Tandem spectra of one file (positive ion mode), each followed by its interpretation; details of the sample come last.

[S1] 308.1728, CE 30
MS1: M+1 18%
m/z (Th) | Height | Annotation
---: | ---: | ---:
77.0398 | 1 | C6H5+
77.0442 | 1 | 
202.1087 | 1 | C10H12N5+ loss of C4H10O3
220.1210 | 1 | 
230.1040 | 3 | C11H12N5O+ loss of C3H10O2
272.1515 | 10 | C14H18N5O+ loss of 2 H2O
290.1625 | 2 | C14H20N5O2+ loss of H2O
308.1729 | 100 | C14H22N5O3+ (precursor)
ID: Level 4: C14H21N5O3 | [M+H]+. Eluted at 401 s.

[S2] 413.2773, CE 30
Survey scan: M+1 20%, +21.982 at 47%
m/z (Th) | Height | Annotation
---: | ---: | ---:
70.0654 | 82 | C4H8N+
86.0966 | 22 | C5H12N+
157.1341 | 10 | C8H17N2O+
187.1084 | 35 | C8H15N2O3+
229.1291 | 2 | 
229.1556 | 100 | C11H21N2O3+ loss of C9H16N2O2
338.2570 | 2 | 
395.2906 | 3 | 
ID: C20H37N4O5+; most likely C20H36N4O5 as [M+H]+. No structure assigned. Likely class: Polypeptides. Estimated probability 0.95. Eluted at 402 s.

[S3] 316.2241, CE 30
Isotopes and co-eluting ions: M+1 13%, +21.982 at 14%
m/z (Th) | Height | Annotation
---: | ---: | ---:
84.0810 | 3 | 
86.0966 | 100 | C5H12N+
199.1810 | 44 | C11H23N2O+ loss of C4H7NO3
203.1396 | 16 | C9H19N2O3+ loss of C6H11NO
227.1761 | 25 | C12H23N2O2+ loss of C3H7NO2
ID: C15H30N3O4+; most likely C15H29N3O4 as [M+H]+. No structure assigned. Likely class: Polypeptides. Estimated probability 1.00. Eluted at 402 s.
Candidates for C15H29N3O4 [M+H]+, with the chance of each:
Ile-Ile-Ala, CCC(C)C(N)C(=O)NC(C(=O)NC(C)C(=O)O)C(C)CC (9%)
Leu-Leu-Ala, CC(C)CC(N)C(=O)NC(CC(C)C)C(=O)NC(C)C(=O)O (6%)
Ile-Leu-Ala, CCC(C)C(N)C(=O)NC(CC(C)C)C(=O)NC(C)C(=O)O (6%)
Leu-Ile-Ala, CCC(C)C(NC(=O)C(N)CC(C)C)C(=O)NC(C)C(=O)O (5%)
not listed (74%)

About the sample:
Sample origin: Homo sapiens
Instrument: Thermo Q Exactive Plus Orbitrap
Run details: method: HILIC, positive mode; time: time point 14; material: jejunum lumen supernatant; factor: Time point 14
Dataset: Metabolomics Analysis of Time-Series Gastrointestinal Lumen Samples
